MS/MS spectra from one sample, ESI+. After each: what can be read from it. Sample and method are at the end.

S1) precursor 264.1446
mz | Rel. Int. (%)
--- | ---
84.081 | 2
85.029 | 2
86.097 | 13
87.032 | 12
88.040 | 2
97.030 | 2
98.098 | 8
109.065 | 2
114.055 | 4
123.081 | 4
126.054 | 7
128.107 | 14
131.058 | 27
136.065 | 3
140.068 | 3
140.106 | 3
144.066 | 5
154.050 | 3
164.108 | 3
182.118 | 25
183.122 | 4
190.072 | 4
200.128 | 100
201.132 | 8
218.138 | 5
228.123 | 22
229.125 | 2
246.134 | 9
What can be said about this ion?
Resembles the [M+H]+ spectrum of a known compound (CC(C)(C)C(N)C(=O)OCC(=O)C(O)C(O)C(O)CO, m/z 294.1547); the precursor differs by -CH2O. So [M+H]+ of C11H21NO6. The scaffold is a hypothesis. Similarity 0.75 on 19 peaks. tR 0.4 min.
Peak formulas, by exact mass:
84.081 C5H10N+ (C6H12O6 lost)
85.029 C4H5O2+ (C7H17NO4 lost)
86.097 C5H12N+ (C6H10O6 lost)
97.030 C5H5O2+ (C6H17NO4 lost)
98.098 C6H12N+ (C5H10O6 lost)
126.054 C6H8NO2+ (C5H14O4 lost)
128.107 C7H14NO+ (C4H8O5 lost)
140.106 C8H14NO+ (C3H8O5 lost)
164.108 C10H14NO+ (CH8O5 lost)
182.118 C10H16NO2+ (CH6O4 lost)
200.128 C10H18NO3+ (CH2O2 + H2O lost)
218.138 C10H20NO4+ (CH2O2 lost)
228.123 C11H18NO4+ (2 H2O lost)
246.134 C11H20NO5+ (H2O lost)

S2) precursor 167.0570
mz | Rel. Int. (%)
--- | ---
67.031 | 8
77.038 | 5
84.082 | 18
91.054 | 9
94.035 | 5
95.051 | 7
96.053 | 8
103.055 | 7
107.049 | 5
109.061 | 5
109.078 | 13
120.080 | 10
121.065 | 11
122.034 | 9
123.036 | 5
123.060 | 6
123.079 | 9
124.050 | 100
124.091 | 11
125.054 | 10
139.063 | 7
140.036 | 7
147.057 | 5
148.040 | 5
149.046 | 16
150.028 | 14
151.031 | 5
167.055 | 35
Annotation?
Ion C6H7N4O2+, likely [M+H]+ of C6H6N4O2; structure open. tR 0.4 min.
Possible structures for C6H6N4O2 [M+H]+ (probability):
3-Methylxanthine, Cn1c(=O)[nH]c(=O)c2[nH]cnc21 (9%)
7-methylxanthine, Cn1cnc2nc(O)nc(O)c21 (8%)
7,8-dihydro-1H-pteridine-2,4-dione, O=c1[nH]c2c(c(=O)[nH]1)N=CCN2 (6%)
O=c1[nH]c(=O)c2c([nH]1)=NCCN=2 (in silico) (4%)
none of these (73%)
Peak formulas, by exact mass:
122.034 C5H4N3O+ (CH3NO lost)
124.050 C5H6N3O+ (HNCO lost)
149.046 C6H5N4O+ (H2O lost)
167.055 precursor

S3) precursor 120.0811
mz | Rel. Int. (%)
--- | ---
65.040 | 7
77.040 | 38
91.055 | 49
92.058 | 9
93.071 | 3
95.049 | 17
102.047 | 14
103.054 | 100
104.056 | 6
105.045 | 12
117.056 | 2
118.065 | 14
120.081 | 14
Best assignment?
Ion formula C8H10N+; adduct and structure open. tR 0.5 min.
Peak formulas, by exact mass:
77.040 C6H5+ (C2H5N lost)
91.055 C7H7+ (CH3N lost)
103.054 C8H7+ (NH3 lost)
120.081 precursor

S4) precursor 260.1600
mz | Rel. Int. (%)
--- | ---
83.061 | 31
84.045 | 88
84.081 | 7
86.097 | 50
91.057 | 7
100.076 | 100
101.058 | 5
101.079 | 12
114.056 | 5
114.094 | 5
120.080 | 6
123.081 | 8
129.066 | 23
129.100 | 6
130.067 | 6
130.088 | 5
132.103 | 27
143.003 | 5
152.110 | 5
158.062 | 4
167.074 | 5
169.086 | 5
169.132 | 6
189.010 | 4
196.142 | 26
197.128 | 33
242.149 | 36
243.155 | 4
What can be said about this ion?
Ion C11H22N3O4+, likely [M+H]+ of C11H21N3O4; structure open. tR 0.6 min.
Peak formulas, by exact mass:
83.061 C4H7N2+ (C7H15NO4 lost)
84.045 C4H6NO+ (C7H16N2O3 lost)
84.081 C5H10N+ (C6H12N2O4 lost)
86.097 C5H12N+ (C6H10N2O4 lost)
100.076 C5H10NO+ (C6H12N2O3 lost)
114.056 C5H8NO2+ (C6H14N2O2 lost)
120.080 C8H10N+ (C3H12N2O4 lost)
129.066 C5H9N2O2+ (C6H13NO2 lost)
132.103 C6H14NO2+ (C5H8N2O2 lost)
169.086 C9H13O3+ (C2H9N3O lost)
197.128 C10H17N2O2+ (CH5NO2 lost)
242.149 C11H20N3O3+ (H2O lost)

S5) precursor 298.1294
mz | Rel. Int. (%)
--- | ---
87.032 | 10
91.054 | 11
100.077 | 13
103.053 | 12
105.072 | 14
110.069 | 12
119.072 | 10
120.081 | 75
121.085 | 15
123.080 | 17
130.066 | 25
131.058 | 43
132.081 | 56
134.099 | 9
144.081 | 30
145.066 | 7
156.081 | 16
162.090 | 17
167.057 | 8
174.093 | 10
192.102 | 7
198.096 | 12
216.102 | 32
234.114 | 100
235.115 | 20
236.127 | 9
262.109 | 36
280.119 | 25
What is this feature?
Ion C14H20NO6+, likely [M+H]+ of C14H19NO6; structure open. Likely class: Carboxylic acids and derivatives. tR 0.6 min.
Possible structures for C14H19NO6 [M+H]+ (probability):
O=C(O)C(Cc1ccccc1)NCC(=O)C(O)C(O)CO (11%)
O=C(O)C(Cc1ccccc1)NCC1(O)OCC(O)C1O (9%)
O=CC(NC(Cc1ccccc1)C(=O)O)C(O)C(O)CO (in silico) (5%)
none of these (75%)
Peak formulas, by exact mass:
91.054 C7H7+
100.077 C5H10NO+ (C9H10O5 lost)
103.053 C8H7+ (C6H13NO6 lost)
120.081 C8H10N+ (C6H10O6 lost)
130.066 C9H8N+ (C5H12O6 lost)
132.081 C9H10N+ (C5H10O6 lost)
144.081 C10H10N+ (C4H10O6 lost)
145.066 C10H9O+ (C4H11NO5 lost)
156.081 C11H10N+ (C3H10O6 lost)
167.057 C5H11O6+ (C9H9N lost)
174.093 C11H12NO+ (C3H8O5 lost)
192.102 C11H14NO2+ (C3H6O4 lost)
198.096 C6H16NO6+ (C8H4 lost)
216.102 C13H14NO2+ (CH6O4 lost)
234.114 C13H16NO3+ (CH2O2 + H2O lost)
236.127 C13H18NO3+ (CH2O3 lost)
262.109 C14H16NO4+ (2 H2O lost)
280.119 C14H18NO5+ (H2O lost)

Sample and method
Organism: Homo sapiens
MS platform: maXis
Preparation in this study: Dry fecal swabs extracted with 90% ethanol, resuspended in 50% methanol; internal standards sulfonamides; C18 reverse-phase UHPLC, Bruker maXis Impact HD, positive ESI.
Material: feces (swab extract)
Method: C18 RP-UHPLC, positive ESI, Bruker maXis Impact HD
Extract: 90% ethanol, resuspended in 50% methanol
Study: feeding study
Tags: human, fecal, swab wash test
Repository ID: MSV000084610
